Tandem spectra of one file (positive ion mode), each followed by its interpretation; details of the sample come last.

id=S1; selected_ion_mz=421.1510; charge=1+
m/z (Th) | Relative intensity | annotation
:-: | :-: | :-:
211.1118 | 140 | C15H15O+
213.0911 | 147 | C14H13O2+
227.1066 | 179 | C15H15O2+
229.0860 | 140 | C14H13O3+
239.1069 | 160 | C16H15O2+
243.1024 | 147 | C15H15O3+
257.1166 | 168 | C16H17O3+
267.1011 | 164 | C17H15O3+
269.1169 | 179 | C17H17O3+
271.0967 | 144 | C16H15O4+
273.1123 | 147 | C16H17O4+
283.0958 | 186 | C17H15O4+
287.1278 | 147 | C17H19O4+
297.1130 | 152 | C18H17O4+
299.1276 | 160 | C18H19O4+
315.1212 | 168 | 
329.0997 | 151 | 
343.1172 | 219 | C19H19O6+ loss of C2H6O3
345.1335 | 170 | C19H21O6+ loss of C2H4O3
361.1250 | 203 | 
389.1272 | 176 | 
390.1569 | 154 | 
403.1384 | 165 | C21H23O8+ loss of H2O
403.1743 | 160 | 
405.1532 | 164 | 
419.1715 | 165 | 
419.2623 | 170 | 
421.1482 | 999 | precursor
END
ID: Ion formula C21H25O9+; adduct and structure open. RT 6.1 min.

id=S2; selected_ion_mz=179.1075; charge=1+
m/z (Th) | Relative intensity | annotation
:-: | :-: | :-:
55.0186 | 131 | C3H3O+
79.0549 | 75 | C6H7+
81.0706 | 70 | C6H9+ loss of C5H6O2
91.0548 | 174 | C7H7+ loss of C4H8O2
93.0705 | 111 | C7H9+ loss of C4H6O2
95.0497 | 97 | C6H7O+ loss of C5H8O
97.0654 | 82 | C6H9O+ loss of C5H6O
105.0704 | 213 | C8H9+ loss of C3H6O2
107.0860 | 157 | C8H11+ loss of C3H4O2
109.0653 | 293 | C7H9O+ loss of C4H6O
117.0702 | 93 | C9H9+ loss of C2H6O2
119.0495 | 81 | C8H7O+ loss of C3H8O
119.0859 | 472 | C9H11+ loss of C2H4O2
121.0652 | 139 | C8H9O+ loss of C3H6O
121.1015 | 143 | C9H13+ loss of C2H2O2
123.0808 | 119 | C8H11O+ loss of C3H4O
133.0650 | 92 | C9H9O+ loss of C2H6O
133.1014 | 376 | C10H13+ loss of CH2O2
135.0807 | 128 | C9H11O+ loss of C2H4O
137.0599 | 78 | C8H9O2+ loss of C3H6
137.0963 | 113 | C9H13O+ loss of C2H2O
143.0858 | 106 | C11H11+ loss of 2 H2O
149.0964 | 69 | C10H13O+ loss of CH2O
151.0756 | 106 | C9H11O2+ loss of C2H4
151.1119 | 182 | C10H15O+ loss of CO
161.0963 | 545 | C11H13O+ loss of H2O
177.0913 | 175 | 
179.1069 | 999 | precursor
END
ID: Ion formula C11H15O2+; adduct and structure open. RT 6.1 min.

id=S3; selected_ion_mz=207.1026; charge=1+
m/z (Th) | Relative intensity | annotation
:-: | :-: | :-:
91.0548 | 71 | C7H7+
105.0704 | 105 | C8H9+
107.0860 | 88 | C8H11+
109.0652 | 79 | C7H9O+ loss of C5H6O2
111.0445 | 113 | C6H7O2+ loss of C6H8O
119.0859 | 173 | C9H11+ loss of C3H4O3
133.0649 | 69 | C9H9O+ loss of C3H6O2
133.1014 | 139 | C10H13+ loss of C2H2O3
145.0649 | 72 | C10H9O+ loss of C2H6O2
145.1013 | 125 | C11H13+ loss of CH2O3
147.0442 | 117 | C9H7O2+ loss of C3H8O
147.0806 | 317 | C10H11O+ loss of C2H4O2
147.1169 | 90 | 
149.0599 | 74 | C9H9O2+ loss of C3H6O
149.0963 | 83 | C10H13O+ loss of C2H2O2
151.1119 | 76 | C10H15O+ loss of C2O2
161.0962 | 332 | C11H13O+ loss of CH2O2
163.0755 | 68 | C10H11O2+ loss of C2H4O
165.0912 | 81 | C10H13O2+ loss of C2H2O
175.0758 | 69 | C11H11O2+ loss of CH4O
177.0913 | 74 | C11H13O2+ loss of CH2O
179.1068 | 424 | C11H15O2+ loss of CO
189.0912 | 357 | C12H13O2+ loss of H2O
193.0498 | 84 | 
205.0500 | 68 | 
205.0862 | 175 | 
205.1226 | 180 | 
207.1018 | 999 | precursor
END
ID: Ion formula C12H15O3+; adduct and structure open. RT 6.1 min.

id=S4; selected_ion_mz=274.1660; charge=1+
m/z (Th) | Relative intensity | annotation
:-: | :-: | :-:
111.0445 | 56 | C6H7O2+
143.0857 | 55 | C11H11+
157.1013 | 63 | C12H13+
161.0963 | 200 | C11H13O+
171.0806 | 78 | C12H11O+
171.1169 | 58 | 
173.0962 | 62 | C12H13O+
179.1069 | 662 | C11H15O2+ loss of C2H9NO3
180.1102 | 70 | 
185.0964 | 99 | C13H13O+ loss of H11NO4
187.0756 | 75 | 
187.1119 | 68 | 
189.0912 | 254 | C12H13O2+ loss of CH11NO3
197.0963 | 57 | 
197.1175 | 146 | C11H17O3+ loss of C2H7NO2
199.1120 | 66 | 
201.0912 | 71 | 
207.1018 | 480 | C12H15O3+ loss of CH9NO2
208.1053 | 62 | 
213.0913 | 137 | 
213.1277 | 70 | 
215.0707 | 92 | 
215.1069 | 134 | 
225.1123 | 999 | C12H17O4+ loss of CH7NO
226.1156 | 117 | 
227.1068 | 66 | 
229.1226 | 79 | 
257.1391 | 63 | C13H21O5+ loss of NH3
END
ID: Ion C13H24NO5+, likely [M+NH4]+ of C13H20O5; structure open. RT 6.1 min.

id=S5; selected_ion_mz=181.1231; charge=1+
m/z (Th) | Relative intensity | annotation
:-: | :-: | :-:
61.0292 | 69 | C2H5O2+
79.0549 | 95 | C6H7+
81.0705 | 80 | C6H9+
91.0548 | 71 | C7H7+ loss of C4H10O2
93.0705 | 174 | C7H9+ loss of C4H8O2
95.0861 | 124 | C7H11+ loss of C4H6O2
97.0653 | 225 | C6H9O+ loss of C5H8O
105.0703 | 270 | C8H9+ loss of C3H8O2
107.0860 | 99 | C8H11+ loss of C3H6O2
109.0652 | 111 | C7H9O+ loss of C4H8O
113.9641 | 111 | 
119.0859 | 501 | C9H11+ loss of C2H6O2
121.0651 | 137 | C8H9O+ loss of C3H8O
121.1015 | 999 | C9H13+ loss of C2H4O2
122.1048 | 85 | 
123.0807 | 451 | C8H11O+ loss of C3H6O
133.1014 | 72 | C10H13+ loss of CH4O2
135.0807 | 81 | C9H11O+ loss of C2H6O
135.1171 | 145 | C10H15+ loss of CH2O2
139.1119 | 111 | C9H15O+ loss of C2H2O
141.0911 | 90 | C8H13O2+ loss of C3H4
145.1014 | 304 | C11H13+ loss of 2 H2O
151.0755 | 73 | C9H11O2+ loss of C2H6
161.0962 | 64 | 
163.1118 | 461 | C11H15O+ loss of H2O
165.0912 | 67 | C10H13O2+ loss of CH4
179.1069 | 111 | 
181.1224 | 380 | precursor
END
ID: Ion formula C11H17O2+; adduct and structure open. RT 6.1 min.

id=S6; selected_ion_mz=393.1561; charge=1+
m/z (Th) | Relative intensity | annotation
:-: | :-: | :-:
185.0966 | 224 | C13H13O+
192.0789 | 975 | C11H12O3+•
211.1120 | 222 | C15H15O+
213.0915 | 237 | C14H13O2+
215.1069 | 231 | C14H15O2+
227.1067 | 320 | C15H15O2+
229.0865 | 216 | C14H13O3+
229.1229 | 214 | C15H17O2+
241.1228 | 234 | C16H17O2+
243.1020 | 251 | C15H15O3+
255.1020 | 310 | C16H15O3+
257.1174 | 310 | C16H17O3+
259.0968 | 235 | C15H15O4+
259.1459 | 216 | 
269.1179 | 268 | C17H17O3+
271.1326 | 221 | C17H19O3+
273.1126 | 343 | C16H17O4+
287.1281 | 279 | C17H19O4+
299.1272 | 221 | C18H19O4+ loss of C2H6O4
315.1228 | 379 | C18H19O5+ loss of C2H6O3
333.1310 | 237 | 
343.1183 | 287 | C19H19O6+ loss of CH6O2
361.1255 | 262 | 
375.1432 | 301 | C20H23O7+ loss of H2O
377.1594 | 232 | 
391.1364 | 240 | 
391.1717 | 269 | 
393.1537 | 999 | precursor
END
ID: Ion formula C20H25O8+; adduct and structure open. RT 6.1 min.

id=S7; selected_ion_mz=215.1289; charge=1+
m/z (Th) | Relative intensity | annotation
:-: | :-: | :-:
69.0706 | 136 | C5H9+
95.0861 | 131 | C7H11+
97.0653 | 279 | C6H9O+
101.0966 | 239 | C6H13O+
113.0964 | 126 | C7H13O+
119.0858 | 110 | C9H11+ loss of C2H8O4
121.1015 | 184 | C9H13+ loss of C2H6O4
123.0807 | 116 | C8H11O+ loss of C3H8O3
129.0912 | 999 | C7H13O2+ loss of C4H6O2
130.0946 | 66 | 
143.0858 | 47 | C11H11+ loss of H8O4
145.1014 | 90 | 
155.0859 | 47 | 
155.1067 | 384 | C9H15O2+ loss of C2H4O2
157.0860 | 85 | C8H13O3+ loss of C3H6O
157.1012 | 54 | 
159.0806 | 44 | 
163.1118 | 171 | 
165.0911 | 67 | C10H13O2+ loss of CH6O2
169.1013 | 41 | 
171.1170 | 45 | 
173.0965 | 44 | 
181.1224 | 378 | 
183.1018 | 62 | C10H15O3+ loss of CH4O
187.0756 | 63 | 
187.1119 | 67 | 
189.0912 | 45 | 
199.1330 | 171 | 
END
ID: Ion formula C11H19O4+; adduct and structure open. RT 6.1 min.

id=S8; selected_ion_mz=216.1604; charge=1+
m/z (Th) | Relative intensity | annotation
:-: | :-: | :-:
69.0706 | 152 | C5H9+
95.0861 | 171 | C7H11+
97.0653 | 333 | C6H9O+
101.0966 | 248 | C6H13O+
113.0965 | 134 | C7H13O+
119.0858 | 170 | C9H11+ loss of C2H11NO3
121.1015 | 339 | C9H13+ loss of C2H9NO3
123.0807 | 191 | C8H11O+ loss of C3H11NO2
129.0912 | 999 | C7H13O2+ loss of C4H9NO
130.0946 | 84 | 
143.0858 | 77 | 
145.1013 | 150 | C11H13+ loss of H9NO3
151.0755 | 88 | 
155.1068 | 415 | C9H15O2+ loss of C2H7NO
157.0861 | 75 | C8H13O3+ loss of C3H9N
157.1014 | 130 | 
163.1118 | 280 | C11H15O+ loss of 2 H2O + NH3
165.0912 | 80 | 
171.1172 | 73 | 
173.0964 | 63 | 
181.1225 | 585 | C11H17O2+ loss of H2O + NH3
182.1257 | 71 | 
183.1018 | 111 | 
184.1336 | 99 | C10H18NO2+ loss of CH4O
187.0757 | 67 | 
187.1119 | 76 | 
189.0911 | 91 | 
199.1330 | 309 | C11H19O3+ loss of NH3
END
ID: Ion C11H22NO3+, likely [M+NH4]+ of C11H18O3; structure open. RT 6.1 min.

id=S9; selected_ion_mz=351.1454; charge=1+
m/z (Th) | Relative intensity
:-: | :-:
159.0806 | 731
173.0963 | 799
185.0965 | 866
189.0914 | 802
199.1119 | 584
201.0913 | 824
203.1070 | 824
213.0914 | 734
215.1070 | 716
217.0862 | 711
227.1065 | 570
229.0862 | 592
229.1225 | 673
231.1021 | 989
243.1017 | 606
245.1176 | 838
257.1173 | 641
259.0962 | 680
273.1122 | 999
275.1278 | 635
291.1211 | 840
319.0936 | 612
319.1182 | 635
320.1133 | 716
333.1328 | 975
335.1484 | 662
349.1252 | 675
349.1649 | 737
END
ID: No annotation. RT 6.1 min.

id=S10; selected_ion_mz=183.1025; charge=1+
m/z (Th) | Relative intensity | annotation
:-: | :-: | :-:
79.0549 | 116 | C6H7+
81.0705 | 161 | C6H9+
93.0705 | 166 | C7H9+ loss of C3H6O3
95.0861 | 539 | C7H11+ loss of C3H4O3
97.0653 | 150 | C6H9O+ loss of C4H6O2
105.0704 | 430 | C8H9+ loss of C2H6O3
107.0860 | 106 | C8H11+ loss of C2H4O3
109.0653 | 244 | C7H9O+ loss of C3H6O2
113.9641 | 351 | 
119.0859 | 287 | C9H11+ loss of CH2O2 + H2O
121.1015 | 520 | C9H13+ loss of CH2O3
122.1049 | 143 | 
123.0444 | 120 | C7H7O2+ loss of C3H8O
123.0808 | 999 | C8H11O+ loss of C2H4O2
124.0841 | 120 | 
137.0963 | 135 | C9H13O+ loss of CH2O2
141.0912 | 210 | C8H13O2+ loss of C2H2O
141.9588 | 180 | 
145.1014 | 135 | 
151.0755 | 503 | C9H11O2+ loss of CH4O
155.0858 | 190 | 
157.1015 | 117 | 
163.1119 | 192 | 
165.0912 | 210 | C10H13O2+ loss of H2O
181.0865 | 124 | 
181.1015 | 121 | 
181.1225 | 199 | 
183.1019 | 577 | precursor
END
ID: Ion formula C10H15O3+; adduct and structure open. RT 6.1 min.

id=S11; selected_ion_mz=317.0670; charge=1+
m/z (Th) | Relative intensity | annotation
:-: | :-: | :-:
302.0421 | 464 | C15H10O7+•
303.0456 | 75 | 
317.0657 | 999 | precursor
END
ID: Ion formula C16H13O7+; adduct and structure open. RT 6.1 min.

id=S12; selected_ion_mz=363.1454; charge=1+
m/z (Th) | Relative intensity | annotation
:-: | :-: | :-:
157.1014 | 203 | C12H13+
159.0806 | 199 | C11H11O+
189.0914 | 194 | C12H13O2+
199.1120 | 207 | C14H15O+
201.0912 | 254 | C13H13O2+
213.0913 | 263 | C14H13O2+
215.1071 | 272 | C14H15O2+
225.0913 | 189 | C15H13O2+
227.1069 | 233 | C15H15O2+
229.0864 | 261 | C14H13O3+
229.1225 | 252 | C15H17O2+
231.1018 | 254 | C14H15O3+
241.0859 | 192 | C15H13O3+
241.1225 | 233 | C16H17O2+
243.1017 | 349 | C15H15O3+
257.1172 | 319 | C16H17O3+
259.0971 | 189 | C15H15O4+
271.0960 | 219 | C16H15O4+ loss of C3H8O3
271.1327 | 219 | C17H19O3+ loss of C2H4O4
285.1121 | 326 | C17H17O4+ loss of C2H6O3
287.1274 | 269 | C17H19O4+ loss of C2H4O3
301.1432 | 238 | C18H21O4+ loss of CH2O3
303.1217 | 415 | C17H19O5+ loss of C2H4O2
317.1378 | 238 | C18H21O5+ loss of CH2O2
331.1147 | 309 | 
345.1323 | 254 | C19H21O6+ loss of H2O
347.1485 | 221 | 
363.1435 | 999 | precursor
END
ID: Ion formula C19H23O7+; adduct and structure open. RT 6.1 min.

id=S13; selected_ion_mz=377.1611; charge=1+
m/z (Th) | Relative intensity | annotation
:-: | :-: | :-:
173.0966 | 223 | C12H13O+
199.1120 | 202 | C14H15O+
201.0909 | 238 | C13H13O2+
213.0911 | 260 | C14H13O2+
215.1068 | 310 | C14H15O2+
225.0914 | 203 | C15H13O2+
227.1068 | 206 | C15H15O2+
229.0860 | 197 | C14H13O3+
229.1225 | 203 | C15H17O2+
239.1064 | 228 | C16H15O2+
243.1015 | 312 | C15H15O3+
245.1176 | 222 | C15H17O3+
255.1378 | 202 | C17H19O2+
257.1169 | 338 | C16H17O3+
259.0967 | 220 | C15H15O4+
271.0966 | 278 | C16H15O4+
271.1325 | 286 | C17H19O3+
273.1120 | 209 | C16H17O4+
285.1115 | 228 | C17H17O4+ loss of C3H8O3
299.0923 | 205 | C17H15O5+ loss of C3H10O2
299.1280 | 313 | C18H19O4+ loss of C2H6O3
301.1061 | 197 | C17H17O5+ loss of C3H8O2
317.1369 | 303 | 
331.1533 | 211 | C19H23O5+ loss of CH2O2
345.1313 | 254 | 
359.1480 | 252 | C20H23O6+ loss of H2O
361.1642 | 234 | 
377.1592 | 999 | precursor
END
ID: Ion formula C20H25O7+; adduct and structure open. RT 6.1 min.

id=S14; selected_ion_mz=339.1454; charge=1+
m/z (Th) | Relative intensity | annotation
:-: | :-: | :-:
159.0807 | 564 | C11H11O+
173.0964 | 601 | C12H13O+
175.0756 | 578 | C11H11O2+
177.0910 | 490 | C11H13O2+
187.0755 | 487 | C12H11O2+
187.1121 | 491 | C13H15O+
189.0913 | 635 | C12H13O2+
191.1069 | 560 | C12H15O2+
201.0913 | 773 | C13H13O2+
203.1068 | 613 | C13H15O2+
205.0863 | 580 | C12H13O3+
207.1019 | 561 | C12H15O3+
215.1069 | 511 | C14H15O2+
217.0862 | 580 | C13H13O3+
217.1225 | 633 | C14H17O2+
219.1019 | 694 | C13H15O3+
231.1017 | 556 | C14H15O3+
233.0809 | 484 | C13H13O4+
233.1176 | 750 | C14H17O3+
247.0968 | 739 | C14H15O4+ loss of C3H8O3
261.1125 | 945 | C15H17O4+ loss of C2H6O3
279.1228 | 845 | C15H19O5+ loss of C2H4O2
307.1154 | 686 | 
308.1130 | 621 | 
320.2221 | 664 | 
321.1320 | 613 | 
323.1482 | 664 | 
339.1429 | 999 | precursor
END
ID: Ion C17H23O7+, likely [M+H]+ of C17H22O7; structure open. RT 6.2 min.

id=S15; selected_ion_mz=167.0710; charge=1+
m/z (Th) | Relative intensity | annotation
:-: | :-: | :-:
84.9603 | 43 | 
97.0654 | 53 | C6H9O+ loss of C3H2O2
107.0860 | 48 | 
109.0652 | 42 | C7H9O+ loss of C2H2O2
125.0600 | 116 | C7H9O2+ loss of C2H2O
139.0755 | 999 | C8H11O2+ loss of CO
140.0788 | 80 | 
165.0701 | 60 | 
165.0912 | 63 | 
167.0704 | 625 | precursor
END
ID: Ion formula C9H11O3+; adduct and structure open. RT 6.2 min.

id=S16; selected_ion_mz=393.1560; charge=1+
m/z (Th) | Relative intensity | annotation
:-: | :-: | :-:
173.0962 | 211 | C12H13O+
199.1119 | 209 | C14H15O+
201.0911 | 235 | C13H13O2+
213.0912 | 232 | C14H13O2+
227.1069 | 277 | C15H15O2+
229.0861 | 230 | C14H13O3+
231.1020 | 229 | C14H15O3+
241.0860 | 252 | C15H13O3+
241.1224 | 241 | C16H17O2+
243.1015 | 272 | C15H15O3+
245.1170 | 239 | C15H17O3+
257.1171 | 204 | C16H17O3+
269.1173 | 234 | C17H17O3+
271.1332 | 239 | C17H19O3+
273.1125 | 259 | C16H17O4+
287.1277 | 286 | C17H19O4+
299.1270 | 207 | C18H19O4+ loss of C2H6O4
301.1065 | 251 | C17H17O5+ loss of C3H8O3
315.1230 | 313 | C18H19O5+ loss of C2H6O3
317.1364 | 209 | 
331.1524 | 207 | 
333.1316 | 288 | 
361.1259 | 241 | 
375.1441 | 314 | C20H23O7+ loss of H2O
377.1587 | 232 | 
391.1344 | 238 | 
391.1761 | 227 | 
393.1534 | 999 | precursor
END
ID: Ion C20H25O8+, likely [M+H]+ of C20H24O8; structure open. RT 6.2 min.

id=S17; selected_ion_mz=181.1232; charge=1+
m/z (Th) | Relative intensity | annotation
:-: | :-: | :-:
57.0342 | 155 | C3H5O+
79.0549 | 89 | C6H7+
93.0704 | 185 | C7H9+ loss of C4H8O2
95.0860 | 143 | C7H11+ loss of C4H6O2
105.0703 | 137 | C8H9+ loss of C3H8O2
107.0860 | 279 | C8H11+ loss of C3H6O2
109.0652 | 315 | C7H9O+ loss of C4H8O
111.0444 | 113 | C6H7O2+ loss of C5H10
113.9640 | 191 | 
119.0858 | 148 | C9H11+ loss of C2H6O2
121.0651 | 399 | C8H9O+ loss of C3H8O
121.1015 | 322 | C9H13+ loss of C2H4O2
123.0807 | 501 | C8H11O+ loss of C3H6O
135.0806 | 161 | C9H11O+ loss of C2H6O
135.1169 | 115 | C10H15+ loss of CH2O2
137.0962 | 94 | C9H13O+ loss of C2H4O
139.0755 | 141 | C8H11O2+ loss of C3H6
141.9587 | 91 | 
145.1013 | 146 | C11H13+ loss of 2 H2O
149.0599 | 141 | 
150.0914 | 89 | 
151.0755 | 325 | C9H11O2+ loss of C2H6
153.0911 | 94 | C9H13O2+ loss of C2H4
163.0755 | 94 | 
163.1118 | 416 | C11H15O+ loss of H2O
179.1069 | 108 | 
179.1626 | 169 | 
181.1224 | 999 | precursor
END
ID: The ion is best explained as C11H17O2+. RT 6.2 min.

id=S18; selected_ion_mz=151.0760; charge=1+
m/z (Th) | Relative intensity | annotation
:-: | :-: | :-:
67.0549 | 61 | C5H7+ loss of C4H4O2
79.0549 | 112 | C6H7+ loss of C3H4O2
81.0705 | 54 | C6H9+ loss of C3H2O2
91.0548 | 51 | C7H7+ loss of C2H4O2
93.0704 | 72 | C7H9+ loss of C2H2O2
95.0497 | 47 | C6H7O+ loss of C3H4O
95.0861 | 166 | C7H11+ loss of C2O2
105.0703 | 247 | C8H9+ loss of CH2O2
107.0496 | 50 | C7H7O+ loss of C2H4O
107.0860 | 70 | C8H11+ loss of CO2
109.0652 | 52 | C7H9O+ loss of C2H2O
123.0807 | 999 | C8H11O+ loss of CO
124.0840 | 81 | 
133.0649 | 142 | C9H9O+ loss of H2O
149.0235 | 62 | 
149.0598 | 62 | 
149.0963 | 108 | 
151.0755 | 600 | precursor
END
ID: Ion formula C9H11O2+; adduct and structure open. RT 6.2 min.

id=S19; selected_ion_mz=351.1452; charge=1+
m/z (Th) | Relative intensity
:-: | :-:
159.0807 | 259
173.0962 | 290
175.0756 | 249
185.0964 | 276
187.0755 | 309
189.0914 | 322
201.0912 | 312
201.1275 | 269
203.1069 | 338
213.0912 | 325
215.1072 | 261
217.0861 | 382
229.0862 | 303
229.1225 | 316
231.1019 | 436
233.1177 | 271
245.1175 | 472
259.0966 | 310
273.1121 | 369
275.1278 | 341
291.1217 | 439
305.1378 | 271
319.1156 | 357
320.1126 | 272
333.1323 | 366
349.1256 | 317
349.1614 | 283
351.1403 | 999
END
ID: No confident match or formula. RT 6.2 min.

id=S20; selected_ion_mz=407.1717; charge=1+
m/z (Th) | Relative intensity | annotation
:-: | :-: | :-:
201.0909 | 237 | C13H13O2+
213.0914 | 269 | C14H13O2+
215.1067 | 252 | C14H15O2+
227.1070 | 289 | C15H15O2+
241.0859 | 256 | C15H13O3+
241.1225 | 270 | C16H17O2+
243.1019 | 299 | C15H15O3+
255.1013 | 246 | C16H15O3+
257.1170 | 263 | C16H17O3+
269.1170 | 297 | C17H17O3+
273.1115 | 274 | C16H17O4+
285.1127 | 256 | C17H17O4+
287.1278 | 307 | C17H19O4+
289.1066 | 233 | C16H17O5+
297.1125 | 221 | C18H17O4+
301.1060 | 266 | 
301.1433 | 296 | C18H21O4+
315.1212 | 231 | 
329.1021 | 221 | C18H17O6+ loss of C3H10O2
329.1382 | 316 | C19H21O5+ loss of C2H6O3
331.1164 | 228 | 
347.1118 | 278 | C18H19O7+ loss of C3H8O
347.1481 | 305 | C19H23O6+ loss of C2H4O2
376.1401 | 254 | 
389.1589 | 304 | C21H25O7+ loss of H2O
405.1544 | 233 | 
405.2446 | 263 | 
407.1696 | 999 | precursor
END
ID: Ion formula probably C21H27O8+. RT 6.2 min.

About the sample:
Listed for the study as a whole: Synechococcus, environmental samples
Acquired on: Q Exactive HF-X
Preparation in this study: Solid-phase extracted (PPL) marine DOM samples; LC-MS/MS on Q Exactive HF-X, positive ionisation, MS2 acquisition.
Run details: method: positive mode, MS2, Q Exactive HF-X
Dataset: DOM Interlab-LCMS 2021 - lab 18
